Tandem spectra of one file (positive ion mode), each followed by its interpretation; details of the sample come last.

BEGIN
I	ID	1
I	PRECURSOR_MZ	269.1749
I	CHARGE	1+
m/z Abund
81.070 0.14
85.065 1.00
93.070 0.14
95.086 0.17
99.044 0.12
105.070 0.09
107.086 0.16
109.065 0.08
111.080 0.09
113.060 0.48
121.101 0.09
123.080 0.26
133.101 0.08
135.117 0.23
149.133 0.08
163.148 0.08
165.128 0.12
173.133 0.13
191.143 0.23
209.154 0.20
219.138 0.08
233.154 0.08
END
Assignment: Ion formula C15H25O4+; adduct and structure open. Confidence 0.99. tR 581 s.
Peak assignments: m/z 81.070 C6H9+; m/z 85.065 C5H9O+; m/z 93.070 C7H9+; m/z 95.086 C7H11+; m/z 99.044 C5H7O2+; m/z 105.070 C8H9+; m/z 107.086 C8H11+; m/z 109.065 C7H9O+; m/z 111.080 C7H11O+; m/z 113.060 C6H9O2+; m/z 135.117 C10H15+; m/z 149.133 C11H17+; m/z 163.148 C12H19+; m/z 165.128 C11H17O+; m/z 173.133 C13H17+; m/z 191.143 C13H19O+; m/z 209.154 C13H21O2+; m/z 219.138 C14H19O2+; m/z 233.154 C15H21O2+

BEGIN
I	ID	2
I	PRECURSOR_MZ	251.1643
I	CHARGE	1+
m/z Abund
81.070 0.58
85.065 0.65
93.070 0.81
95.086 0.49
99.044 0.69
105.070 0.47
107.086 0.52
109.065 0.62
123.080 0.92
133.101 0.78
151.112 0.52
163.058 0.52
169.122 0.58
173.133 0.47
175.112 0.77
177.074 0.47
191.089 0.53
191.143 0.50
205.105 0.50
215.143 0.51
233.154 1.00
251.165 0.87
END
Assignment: Ion formula C15H23O3+; adduct and structure open. Confidence 1.00. tR 582 s.
Peak assignments: m/z 81.070 C6H9+; m/z 85.065 C5H9O+; m/z 93.070 C7H9+; m/z 95.086 C7H11+; m/z 99.044 C5H7O2+; m/z 105.070 C8H9+; m/z 107.086 C8H11+; m/z 109.065 C7H9O+; m/z 151.112 C10H15O+; m/z 169.122 C10H17O2+; m/z 173.133 C13H17+; m/z 175.112 C12H15O+; m/z 191.143 C13H19O+; m/z 215.143 C15H19O+; m/z 233.154 C15H21O2+; m/z 251.165 C15H23O3+ (precursor)

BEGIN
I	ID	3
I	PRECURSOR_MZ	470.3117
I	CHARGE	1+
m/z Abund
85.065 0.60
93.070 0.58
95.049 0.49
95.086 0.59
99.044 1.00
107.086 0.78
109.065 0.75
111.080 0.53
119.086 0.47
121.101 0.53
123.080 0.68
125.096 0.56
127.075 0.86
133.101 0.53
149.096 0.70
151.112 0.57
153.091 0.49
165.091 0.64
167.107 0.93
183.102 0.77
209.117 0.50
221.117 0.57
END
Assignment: Likely formula C25H40O7 ([M+NH4]+, ion C25H44NO7+). Confidence 0.91. tR 582 s.
Peak assignments: m/z 85.065 C5H9O+; m/z 93.070 C7H9+; m/z 95.049 C6H7O+; m/z 95.086 C7H11+; m/z 99.044 C5H7O2+; m/z 107.086 C8H11+; m/z 109.065 C7H9O+; m/z 111.080 C7H11O+; m/z 119.086 C9H11+; m/z 125.096 C8H13O+; m/z 127.075 C7H11O2+; m/z 151.112 C10H15O+; m/z 153.091 C9H13O2+; m/z 165.091 C10H13O2+; m/z 167.107 C10H15O2+; m/z 183.102 C10H15O3+; m/z 209.117 C12H17O3+; m/z 221.117 C13H17O3+

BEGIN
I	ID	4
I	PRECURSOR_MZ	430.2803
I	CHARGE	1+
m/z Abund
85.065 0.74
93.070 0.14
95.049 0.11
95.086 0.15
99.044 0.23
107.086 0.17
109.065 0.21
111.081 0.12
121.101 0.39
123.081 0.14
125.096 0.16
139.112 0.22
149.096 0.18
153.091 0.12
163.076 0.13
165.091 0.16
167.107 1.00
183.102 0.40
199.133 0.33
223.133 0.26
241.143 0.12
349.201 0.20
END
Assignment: Ion formula C22H40NO7+; adduct and structure open. Confidence 0.91. tR 583 s.
Peak assignments: m/z 85.065 C5H9O+; m/z 93.070 C7H9+; m/z 95.049 C6H7O+; m/z 95.086 C7H11+; m/z 99.044 C5H7O2+; m/z 107.086 C8H11+; m/z 109.065 C7H9O+; m/z 111.081 C7H11O+; m/z 125.096 C8H13O+; m/z 139.112 C9H15O+; m/z 153.091 C9H13O2+; m/z 163.076 C10H11O2+; m/z 165.091 C10H13O2+; m/z 167.107 C10H15O2+; m/z 183.102 C10H15O3+; m/z 199.133 C11H19O3+; m/z 223.133 C13H19O3+; m/z 241.143 C13H21O4+; m/z 349.201 C20H29O5+

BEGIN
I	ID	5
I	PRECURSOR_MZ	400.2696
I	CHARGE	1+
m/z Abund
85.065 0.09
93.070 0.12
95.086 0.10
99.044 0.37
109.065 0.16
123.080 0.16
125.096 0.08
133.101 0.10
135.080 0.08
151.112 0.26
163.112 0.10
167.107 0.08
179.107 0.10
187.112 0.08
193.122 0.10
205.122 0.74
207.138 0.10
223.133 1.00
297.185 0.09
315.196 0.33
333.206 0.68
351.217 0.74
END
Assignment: Ion formula C21H38NO6+; adduct and structure open. Confidence 0.97. tR 584 s.
Peak assignments: m/z 85.065 C5H9O+; m/z 93.070 C7H9+; m/z 95.086 C7H11+; m/z 99.044 C5H7O2+; m/z 109.065 C7H9O+; m/z 125.096 C8H13O+; m/z 151.112 C10H15O+; m/z 163.112 C11H15O+; m/z 167.107 C10H15O2+; m/z 179.107 C11H15O2+; m/z 187.112 C13H15O+; m/z 193.122 C12H17O2+; m/z 205.122 C13H17O2+; m/z 207.138 C13H19O2+; m/z 223.133 C13H19O3+; m/z 297.185 C20H25O2+; m/z 315.196 C20H27O3+; m/z 333.206 C20H29O4+; m/z 351.217 C20H31O5+

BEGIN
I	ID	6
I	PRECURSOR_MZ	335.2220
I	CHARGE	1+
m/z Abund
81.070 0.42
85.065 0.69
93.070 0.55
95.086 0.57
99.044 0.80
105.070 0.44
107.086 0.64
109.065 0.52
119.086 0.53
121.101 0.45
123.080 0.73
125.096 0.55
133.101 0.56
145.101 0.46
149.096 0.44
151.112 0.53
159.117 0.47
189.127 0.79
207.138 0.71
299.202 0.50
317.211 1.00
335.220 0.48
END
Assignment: Ion formula C20H31O4+; adduct and structure open. Confidence 0.99. tR 585 s.
Peak assignments: m/z 81.070 C6H9+; m/z 85.065 C5H9O+; m/z 93.070 C7H9+; m/z 95.086 C7H11+; m/z 99.044 C5H7O2+; m/z 105.070 C8H9+; m/z 107.086 C8H11+; m/z 109.065 C7H9O+; m/z 119.086 C9H11+; m/z 125.096 C8H13O+; m/z 151.112 C10H15O+; m/z 159.117 C12H15+; m/z 189.127 C13H17O+; m/z 207.138 C13H19O2+; m/z 299.202 C20H27O2+; m/z 317.211 C20H29O3+; m/z 335.220 C20H31O4+ (precursor)

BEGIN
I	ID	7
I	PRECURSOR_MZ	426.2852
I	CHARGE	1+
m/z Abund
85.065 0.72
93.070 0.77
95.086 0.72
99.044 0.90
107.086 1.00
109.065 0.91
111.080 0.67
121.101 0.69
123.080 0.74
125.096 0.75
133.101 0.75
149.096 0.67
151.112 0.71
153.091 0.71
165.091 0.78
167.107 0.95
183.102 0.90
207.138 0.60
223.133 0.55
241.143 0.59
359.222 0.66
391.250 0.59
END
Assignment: Ion formula C23H40NO6+; adduct and structure open. Confidence 0.98. tR 585 s.
Peak assignments: m/z 85.065 C5H9O+; m/z 93.070 C7H9+; m/z 95.086 C7H11+; m/z 99.044 C5H7O2+; m/z 107.086 C8H11+; m/z 109.065 C7H9O+; m/z 111.080 C7H11O+; m/z 125.096 C8H13O+; m/z 151.112 C10H15O+; m/z 153.091 C9H13O2+; m/z 165.091 C10H13O2+; m/z 167.107 C10H15O2+; m/z 183.102 C10H15O3+; m/z 207.138 C13H19O2+; m/z 223.133 C13H19O3+; m/z 241.143 C13H21O4+; m/z 359.222 C22H31O4+

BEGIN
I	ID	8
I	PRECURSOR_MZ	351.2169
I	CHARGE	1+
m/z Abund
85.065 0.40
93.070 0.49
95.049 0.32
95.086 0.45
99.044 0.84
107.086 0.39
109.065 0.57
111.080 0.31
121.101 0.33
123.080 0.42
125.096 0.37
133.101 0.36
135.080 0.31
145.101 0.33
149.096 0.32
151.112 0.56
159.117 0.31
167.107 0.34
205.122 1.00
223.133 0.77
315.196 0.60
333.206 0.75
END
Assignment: Best ion formula, uncertain: C20H31O5+. Confidence 0.75. tR 586 s.
Peak assignments: m/z 85.065 C5H9O+; m/z 93.070 C7H9+; m/z 95.049 C6H7O+; m/z 95.086 C7H11+; m/z 99.044 C5H7O2+; m/z 107.086 C8H11+; m/z 109.065 C7H9O+; m/z 111.080 C7H11O+; m/z 125.096 C8H13O+; m/z 151.112 C10H15O+; m/z 159.117 C12H15+; m/z 167.107 C10H15O2+; m/z 205.122 C13H17O2+; m/z 223.133 C13H19O3+; m/z 315.196 C20H27O3+; m/z 333.206 C20H29O4+

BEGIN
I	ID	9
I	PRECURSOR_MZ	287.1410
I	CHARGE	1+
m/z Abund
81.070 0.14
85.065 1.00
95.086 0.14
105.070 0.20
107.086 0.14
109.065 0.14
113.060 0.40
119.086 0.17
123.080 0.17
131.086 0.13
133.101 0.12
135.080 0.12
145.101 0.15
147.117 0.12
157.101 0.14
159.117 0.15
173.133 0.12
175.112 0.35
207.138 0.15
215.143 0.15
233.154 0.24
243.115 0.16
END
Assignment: Ion formula C16H24KO2+; adduct and structure open. This ion alone may not settle the call. Confidence 0.92. tR 586 s.
Peak assignments: m/z 81.070 C6H9+; m/z 85.065 C5H9O+; m/z 95.086 C7H11+; m/z 105.070 C8H9+; m/z 107.086 C8H11+; m/z 109.065 C7H9O+; m/z 113.060 C6H9O2+; m/z 119.086 C9H11+; m/z 131.086 C10H11+; m/z 147.117 C11H15+; m/z 157.101 C12H13+; m/z 159.117 C12H15+; m/z 173.133 C13H17+; m/z 175.112 C12H15O+; m/z 207.138 C13H19O2+; m/z 215.143 C15H19O+; m/z 233.154 C15H21O2+; m/z 243.115 C14H20KO+

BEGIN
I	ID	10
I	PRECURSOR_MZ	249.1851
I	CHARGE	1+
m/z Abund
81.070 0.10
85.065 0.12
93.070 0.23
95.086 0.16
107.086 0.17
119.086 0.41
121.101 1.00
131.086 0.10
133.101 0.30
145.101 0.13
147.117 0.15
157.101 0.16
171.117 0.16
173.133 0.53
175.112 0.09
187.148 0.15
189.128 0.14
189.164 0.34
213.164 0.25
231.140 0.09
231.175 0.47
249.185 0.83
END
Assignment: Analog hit: 5-hydroxyculmorin | CC1(C)C(O)CCC2(C)C3C(O)CC2(C)C(O)C31 | [M+H-H2O]+ | delta +12.0000 | +C. That gives C16H25O2+. Treat the relationship as a lead only. tR 587 s.
Peak assignments: m/z 81.070 C6H9+; m/z 85.065 C5H9O+; m/z 93.070 C7H9+; m/z 95.086 C7H11+; m/z 107.086 C8H11+; m/z 119.086 C9H11+; m/z 131.086 C10H11+; m/z 147.117 C11H15+; m/z 171.117 C13H15+; m/z 173.133 C13H17+; m/z 175.112 C12H15O+; m/z 187.148 C14H19+; m/z 189.128 C13H17O+; m/z 189.164 C14H21+; m/z 213.164 C16H21+; m/z 231.175 C16H23O+; m/z 249.185 C16H25O2+ (precursor)

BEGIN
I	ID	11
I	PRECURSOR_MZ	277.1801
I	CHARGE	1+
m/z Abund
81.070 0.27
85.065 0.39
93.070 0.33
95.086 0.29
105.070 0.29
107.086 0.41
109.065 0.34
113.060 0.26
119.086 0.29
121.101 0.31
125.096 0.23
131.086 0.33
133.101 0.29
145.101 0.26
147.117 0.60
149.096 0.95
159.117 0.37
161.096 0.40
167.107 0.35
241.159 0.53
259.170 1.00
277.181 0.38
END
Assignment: Ion formula C17H25O3+; adduct and structure open. Confidence 0.99. tR 588 s.
Peak assignments: m/z 81.070 C6H9+; m/z 85.065 C5H9O+; m/z 93.070 C7H9+; m/z 95.086 C7H11+; m/z 105.070 C8H9+; m/z 107.086 C8H11+; m/z 109.065 C7H9O+; m/z 113.060 C6H9O2+; m/z 119.086 C9H11+; m/z 125.096 C8H13O+; m/z 131.086 C10H11+; m/z 147.117 C11H15+; m/z 159.117 C12H15+; m/z 161.096 C11H13O+; m/z 167.107 C10H15O2+; m/z 241.159 C17H21O+; m/z 259.170 C17H23O2+; m/z 277.181 C17H25O3+ (precursor)
Candidates for C17H24O3 [M+H]+, with the chance of each: CC(C=CC12OC1(C)CC(O)CC2(C)C)=CC=CC=O: 0.15; CC(C=C=C1C(C)(C)CC(O)CC1(C)O)=CC=CC=O: 0.06; not listed: 0.79

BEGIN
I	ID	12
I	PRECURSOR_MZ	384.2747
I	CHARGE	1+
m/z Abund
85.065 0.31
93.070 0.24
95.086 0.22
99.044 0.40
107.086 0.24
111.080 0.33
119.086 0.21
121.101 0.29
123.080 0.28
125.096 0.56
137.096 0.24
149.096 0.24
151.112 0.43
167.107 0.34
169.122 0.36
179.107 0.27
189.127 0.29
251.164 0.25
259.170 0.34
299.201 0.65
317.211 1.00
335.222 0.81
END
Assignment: Likely formula C21H34O5 ([M+NH4]+, ion C21H38NO5+). Confidence 0.98. tR 588 s.
Peak assignments: m/z 85.065 C5H9O+; m/z 93.070 C7H9+; m/z 95.086 C7H11+; m/z 99.044 C5H7O2+; m/z 107.086 C8H11+; m/z 111.080 C7H11O+; m/z 119.086 C9H11+; m/z 125.096 C8H13O+; m/z 137.096 C9H13O+; m/z 151.112 C10H15O+; m/z 167.107 C10H15O2+; m/z 169.122 C10H17O2+; m/z 179.107 C11H15O2+; m/z 189.127 C13H17O+; m/z 251.164 C15H23O3+; m/z 299.201 C20H27O2+; m/z 317.211 C20H29O3+; m/z 335.222 C20H31O4+

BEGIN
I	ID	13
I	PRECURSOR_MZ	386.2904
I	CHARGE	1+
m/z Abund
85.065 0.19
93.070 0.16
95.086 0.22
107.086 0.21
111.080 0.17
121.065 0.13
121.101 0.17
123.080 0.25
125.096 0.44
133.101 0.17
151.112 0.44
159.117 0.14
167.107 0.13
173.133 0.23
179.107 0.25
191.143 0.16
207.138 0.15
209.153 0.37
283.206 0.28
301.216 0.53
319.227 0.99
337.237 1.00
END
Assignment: Ion formula C21H40NO5+; adduct and structure open. Confidence 0.99. tR 589 s.
Peak assignments: m/z 85.065 C5H9O+; m/z 93.070 C7H9+; m/z 95.086 C7H11+; m/z 107.086 C8H11+; m/z 111.080 C7H11O+; m/z 121.065 C8H9O+; m/z 125.096 C8H13O+; m/z 151.112 C10H15O+; m/z 159.117 C12H15+; m/z 167.107 C10H15O2+; m/z 173.133 C13H17+; m/z 179.107 C11H15O2+; m/z 191.143 C13H19O+; m/z 207.138 C13H19O2+; m/z 209.153 C13H21O2+; m/z 283.206 C20H27O+; m/z 301.216 C20H29O2+; m/z 319.227 C20H31O3+; m/z 337.237 C20H33O4+

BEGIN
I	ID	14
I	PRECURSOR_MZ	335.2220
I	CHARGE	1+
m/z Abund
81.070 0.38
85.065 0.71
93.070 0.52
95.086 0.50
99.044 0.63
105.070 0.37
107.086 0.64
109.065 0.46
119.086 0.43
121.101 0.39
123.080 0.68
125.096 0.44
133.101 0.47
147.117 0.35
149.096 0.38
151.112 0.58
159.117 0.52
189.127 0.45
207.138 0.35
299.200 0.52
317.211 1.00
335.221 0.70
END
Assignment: Ion formula C20H31O4+; adduct and structure open. Confidence 1.00. tR 590 s.
Peak assignments: m/z 81.070 C6H9+; m/z 85.065 C5H9O+; m/z 93.070 C7H9+; m/z 95.086 C7H11+; m/z 99.044 C5H7O2+; m/z 105.070 C8H9+; m/z 107.086 C8H11+; m/z 109.065 C7H9O+; m/z 119.086 C9H11+; m/z 125.096 C8H13O+; m/z 147.117 C11H15+; m/z 151.112 C10H15O+; m/z 159.117 C12H15+; m/z 189.127 C13H17O+; m/z 207.138 C13H19O2+; m/z 299.200 C20H27O2+; m/z 317.211 C20H29O3+; m/z 335.221 C20H31O4+ (precursor)

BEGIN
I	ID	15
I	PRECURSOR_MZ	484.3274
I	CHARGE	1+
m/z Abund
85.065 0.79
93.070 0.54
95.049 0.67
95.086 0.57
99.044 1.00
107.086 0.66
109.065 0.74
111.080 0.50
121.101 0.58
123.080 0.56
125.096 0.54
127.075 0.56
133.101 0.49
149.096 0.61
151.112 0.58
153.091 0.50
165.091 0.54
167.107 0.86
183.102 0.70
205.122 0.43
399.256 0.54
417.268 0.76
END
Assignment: Likely formula C26H42O7 ([M+NH4]+, ion C26H46NO7+). Confidence 0.94. tR 591 s.
Peak assignments: m/z 85.065 C5H9O+; m/z 93.070 C7H9+; m/z 95.049 C6H7O+; m/z 95.086 C7H11+; m/z 99.044 C5H7O2+; m/z 107.086 C8H11+; m/z 109.065 C7H9O+; m/z 111.080 C7H11O+; m/z 125.096 C8H13O+; m/z 127.075 C7H11O2+; m/z 151.112 C10H15O+; m/z 153.091 C9H13O2+; m/z 165.091 C10H13O2+; m/z 167.107 C10H15O2+; m/z 183.102 C10H15O3+; m/z 205.122 C13H17O2+

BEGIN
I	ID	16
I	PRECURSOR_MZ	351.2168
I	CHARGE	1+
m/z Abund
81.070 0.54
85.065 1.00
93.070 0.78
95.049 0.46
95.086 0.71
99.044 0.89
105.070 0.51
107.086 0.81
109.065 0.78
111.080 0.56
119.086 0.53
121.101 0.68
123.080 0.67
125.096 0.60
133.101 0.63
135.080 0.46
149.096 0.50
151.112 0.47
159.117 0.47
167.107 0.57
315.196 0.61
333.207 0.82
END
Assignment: Ion formula C20H31O5+; adduct and structure open. Confidence 1.00. tR 591 s.
Peak assignments: m/z 81.070 C6H9+; m/z 85.065 C5H9O+; m/z 93.070 C7H9+; m/z 95.049 C6H7O+; m/z 95.086 C7H11+; m/z 99.044 C5H7O2+; m/z 105.070 C8H9+; m/z 107.086 C8H11+; m/z 109.065 C7H9O+; m/z 111.080 C7H11O+; m/z 119.086 C9H11+; m/z 125.096 C8H13O+; m/z 151.112 C10H15O+; m/z 159.117 C12H15+; m/z 167.107 C10H15O2+; m/z 315.196 C20H27O3+; m/z 333.207 C20H29O4+

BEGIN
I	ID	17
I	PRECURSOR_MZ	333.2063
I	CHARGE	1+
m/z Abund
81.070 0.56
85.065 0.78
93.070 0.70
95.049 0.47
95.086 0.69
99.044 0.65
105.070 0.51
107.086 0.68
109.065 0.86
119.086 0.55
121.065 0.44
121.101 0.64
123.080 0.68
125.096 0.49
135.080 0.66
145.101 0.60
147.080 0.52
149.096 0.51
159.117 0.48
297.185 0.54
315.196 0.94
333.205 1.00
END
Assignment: Ion formula C20H29O4+; adduct and structure open. Confidence 0.99. tR 592 s.
Peak assignments: m/z 81.070 C6H9+; m/z 85.065 C5H9O+; m/z 93.070 C7H9+; m/z 95.049 C6H7O+; m/z 95.086 C7H11+; m/z 99.044 C5H7O2+; m/z 105.070 C8H9+; m/z 107.086 C8H11+; m/z 109.065 C7H9O+; m/z 119.086 C9H11+; m/z 121.065 C8H9O+; m/z 125.096 C8H13O+; m/z 147.080 C10H11O+; m/z 159.117 C12H15+; m/z 297.185 C20H25O2+; m/z 315.196 C20H27O3+; m/z 333.205 C20H29O4+ (precursor)

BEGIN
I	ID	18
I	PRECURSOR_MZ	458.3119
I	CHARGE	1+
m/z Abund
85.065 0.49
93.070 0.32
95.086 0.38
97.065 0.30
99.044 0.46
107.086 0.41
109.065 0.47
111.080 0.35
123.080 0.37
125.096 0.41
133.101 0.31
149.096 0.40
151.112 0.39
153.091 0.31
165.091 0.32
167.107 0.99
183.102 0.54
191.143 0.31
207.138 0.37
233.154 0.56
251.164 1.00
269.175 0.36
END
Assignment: Likely formula C24H40O7 ([M+NH4]+, ion C24H44NO7+). Confidence 0.96. tR 593 s.
Peak assignments: m/z 85.065 C5H9O+; m/z 93.070 C7H9+; m/z 95.086 C7H11+; m/z 97.065 C6H9O+; m/z 99.044 C5H7O2+; m/z 107.086 C8H11+; m/z 109.065 C7H9O+; m/z 111.080 C7H11O+; m/z 125.096 C8H13O+; m/z 151.112 C10H15O+; m/z 153.091 C9H13O2+; m/z 165.091 C10H13O2+; m/z 167.107 C10H15O2+; m/z 183.102 C10H15O3+; m/z 191.143 C13H19O+; m/z 207.138 C13H19O2+; m/z 233.154 C15H21O2+; m/z 251.164 C15H23O3+; m/z 269.175 C15H25O4+

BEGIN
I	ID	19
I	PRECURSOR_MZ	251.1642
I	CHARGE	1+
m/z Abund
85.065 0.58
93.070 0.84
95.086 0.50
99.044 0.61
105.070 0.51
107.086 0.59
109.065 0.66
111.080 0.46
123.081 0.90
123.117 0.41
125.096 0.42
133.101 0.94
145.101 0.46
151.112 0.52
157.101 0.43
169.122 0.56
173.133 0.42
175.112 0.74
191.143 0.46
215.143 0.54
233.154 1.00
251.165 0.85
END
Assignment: Ion formula C15H23O3+; adduct and structure open. Confidence 1.00. tR 593 s.
Peak assignments: m/z 85.065 C5H9O+; m/z 93.070 C7H9+; m/z 95.086 C7H11+; m/z 99.044 C5H7O2+; m/z 105.070 C8H9+; m/z 107.086 C8H11+; m/z 109.065 C7H9O+; m/z 111.080 C7H11O+; m/z 123.117 C9H15+; m/z 125.096 C8H13O+; m/z 151.112 C10H15O+; m/z 157.101 C12H13+; m/z 169.122 C10H17O2+; m/z 173.133 C13H17+; m/z 175.112 C12H15O+; m/z 191.143 C13H19O+; m/z 215.143 C15H19O+; m/z 233.154 C15H21O2+; m/z 251.165 C15H23O3+ (precursor)

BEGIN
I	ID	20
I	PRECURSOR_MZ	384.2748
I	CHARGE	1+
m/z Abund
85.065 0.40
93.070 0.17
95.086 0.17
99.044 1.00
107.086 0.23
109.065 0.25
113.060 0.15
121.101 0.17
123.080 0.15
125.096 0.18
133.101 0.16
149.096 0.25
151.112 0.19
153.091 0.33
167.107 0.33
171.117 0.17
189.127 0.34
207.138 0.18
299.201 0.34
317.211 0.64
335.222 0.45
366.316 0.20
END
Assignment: Likely formula C21H34O5 ([M+NH4]+, ion C21H38NO5+). Confidence 0.96. tR 594 s.
Peak assignments: m/z 85.065 C5H9O+; m/z 93.070 C7H9+; m/z 95.086 C7H11+; m/z 99.044 C5H7O2+; m/z 107.086 C8H11+; m/z 109.065 C7H9O+; m/z 113.060 C6H9O2+; m/z 125.096 C8H13O+; m/z 151.112 C10H15O+; m/z 153.091 C9H13O2+; m/z 167.107 C10H15O2+; m/z 171.117 C13H15+; m/z 189.127 C13H17O+; m/z 207.138 C13H19O2+; m/z 299.201 C20H27O2+; m/z 317.211 C20H29O3+; m/z 335.222 C20H31O4+

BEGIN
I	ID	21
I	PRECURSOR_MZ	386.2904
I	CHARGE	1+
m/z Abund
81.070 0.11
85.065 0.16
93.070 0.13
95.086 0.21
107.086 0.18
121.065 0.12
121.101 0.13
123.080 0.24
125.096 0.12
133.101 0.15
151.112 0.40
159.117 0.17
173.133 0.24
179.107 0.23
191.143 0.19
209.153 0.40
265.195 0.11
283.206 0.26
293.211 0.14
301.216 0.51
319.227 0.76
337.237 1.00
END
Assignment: Ion formula C21H40NO5+; adduct and structure open. Confidence 0.99. tR 595 s.
Peak assignments: m/z 81.070 C6H9+; m/z 85.065 C5H9O+; m/z 93.070 C7H9+; m/z 95.086 C7H11+; m/z 107.086 C8H11+; m/z 121.065 C8H9O+; m/z 125.096 C8H13O+; m/z 151.112 C10H15O+; m/z 159.117 C12H15+; m/z 173.133 C13H17+; m/z 179.107 C11H15O2+; m/z 191.143 C13H19O+; m/z 209.153 C13H21O2+; m/z 283.206 C20H27O+; m/z 293.211 C18H29O3+; m/z 301.216 C20H29O2+; m/z 319.227 C20H31O3+; m/z 337.237 C20H33O4+

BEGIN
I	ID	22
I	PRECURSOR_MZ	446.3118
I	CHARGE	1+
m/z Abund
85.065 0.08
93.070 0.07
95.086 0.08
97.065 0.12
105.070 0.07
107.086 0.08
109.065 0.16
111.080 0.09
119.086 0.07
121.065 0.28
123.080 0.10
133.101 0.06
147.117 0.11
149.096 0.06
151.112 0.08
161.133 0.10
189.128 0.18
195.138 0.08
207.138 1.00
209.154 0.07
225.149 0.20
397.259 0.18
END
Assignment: Likely formula C23H40O7 ([M+NH4]+, ion C23H44NO7+). Confidence 0.97. tR 595 s.
Peak assignments: m/z 85.065 C5H9O+; m/z 93.070 C7H9+; m/z 95.086 C7H11+; m/z 97.065 C6H9O+; m/z 105.070 C8H9+; m/z 107.086 C8H11+; m/z 109.065 C7H9O+; m/z 111.080 C7H11O+; m/z 119.086 C9H11+; m/z 121.065 C8H9O+; m/z 147.117 C11H15+; m/z 151.112 C10H15O+; m/z 161.133 C12H17+; m/z 189.128 C13H17O+; m/z 195.138 C12H19O2+; m/z 207.138 C13H19O2+; m/z 209.154 C13H21O2+; m/z 225.149 C13H21O3+; m/z 397.259 C22H37O6+

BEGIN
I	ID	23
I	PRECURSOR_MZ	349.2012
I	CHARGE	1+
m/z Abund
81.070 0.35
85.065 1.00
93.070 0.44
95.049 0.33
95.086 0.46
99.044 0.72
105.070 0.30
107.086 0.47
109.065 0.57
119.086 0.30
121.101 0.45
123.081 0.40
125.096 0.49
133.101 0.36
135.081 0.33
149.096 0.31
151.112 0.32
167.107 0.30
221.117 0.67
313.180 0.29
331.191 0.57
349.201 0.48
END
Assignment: Ion formula C20H29O5+; adduct and structure open. Confidence 0.99. tR 596 s.
Peak assignments: m/z 81.070 C6H9+; m/z 85.065 C5H9O+; m/z 93.070 C7H9+; m/z 95.049 C6H7O+; m/z 95.086 C7H11+; m/z 99.044 C5H7O2+; m/z 105.070 C8H9+; m/z 107.086 C8H11+; m/z 109.065 C7H9O+; m/z 119.086 C9H11+; m/z 125.096 C8H13O+; m/z 151.112 C10H15O+; m/z 167.107 C10H15O2+; m/z 221.117 C13H17O3+; m/z 313.180 C20H25O3+; m/z 331.191 C20H27O4+; m/z 349.201 C20H29O5+ (precursor)

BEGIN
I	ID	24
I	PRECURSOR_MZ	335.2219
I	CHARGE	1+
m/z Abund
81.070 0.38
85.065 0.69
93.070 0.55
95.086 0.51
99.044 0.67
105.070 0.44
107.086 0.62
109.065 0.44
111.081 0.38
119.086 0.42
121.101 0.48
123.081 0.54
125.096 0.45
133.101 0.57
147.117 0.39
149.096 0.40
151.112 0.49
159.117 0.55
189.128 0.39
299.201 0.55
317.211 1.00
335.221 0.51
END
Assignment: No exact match. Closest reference: FA 18:2;O3 ([M+H-2H2O]+ 293.2111), shifted by +42.0106 (+C2H2O). That gives C20H31O4+. The formula is firmer than the structure. May be an in-source fragment of scan 20. tR 596 s.
Peak assignments: m/z 81.070 C6H9+; m/z 93.070 C7H9+; m/z 95.086 C7H11+; m/z 105.070 C8H9+; m/z 107.086 C8H11+; m/z 109.065 C7H9O+; m/z 111.081 C7H11O+; m/z 119.086 C9H11+; m/z 125.096 C8H13O+; m/z 147.117 C11H15+; m/z 151.112 C10H15O+; m/z 159.117 C12H15+; m/z 189.128 C13H17O+; m/z 299.201 C20H27O2+; m/z 317.211 C20H29O3+; m/z 335.221 C20H31O4+ (precursor)

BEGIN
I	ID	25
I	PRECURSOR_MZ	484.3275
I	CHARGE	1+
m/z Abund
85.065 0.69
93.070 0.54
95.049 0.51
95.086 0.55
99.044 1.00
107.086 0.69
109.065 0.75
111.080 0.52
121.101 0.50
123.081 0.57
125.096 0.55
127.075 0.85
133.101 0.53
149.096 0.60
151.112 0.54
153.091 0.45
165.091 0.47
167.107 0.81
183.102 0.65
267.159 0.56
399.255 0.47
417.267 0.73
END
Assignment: Likely formula C26H42O7 ([M+NH4]+, ion C26H46NO7+). Confidence 0.94. tR 597 s.
Peak assignments: m/z 85.065 C5H9O+; m/z 93.070 C7H9+; m/z 95.049 C6H7O+; m/z 95.086 C7H11+; m/z 99.044 C5H7O2+; m/z 107.086 C8H11+; m/z 109.065 C7H9O+; m/z 111.080 C7H11O+; m/z 125.096 C8H13O+; m/z 127.075 C7H11O2+; m/z 151.112 C10H15O+; m/z 153.091 C9H13O2+; m/z 165.091 C10H13O2+; m/z 167.107 C10H15O2+; m/z 183.102 C10H15O3+; m/z 267.159 C15H23O4+

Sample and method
Source given for the study: environmental samples
Instrument: Q Exactive
Study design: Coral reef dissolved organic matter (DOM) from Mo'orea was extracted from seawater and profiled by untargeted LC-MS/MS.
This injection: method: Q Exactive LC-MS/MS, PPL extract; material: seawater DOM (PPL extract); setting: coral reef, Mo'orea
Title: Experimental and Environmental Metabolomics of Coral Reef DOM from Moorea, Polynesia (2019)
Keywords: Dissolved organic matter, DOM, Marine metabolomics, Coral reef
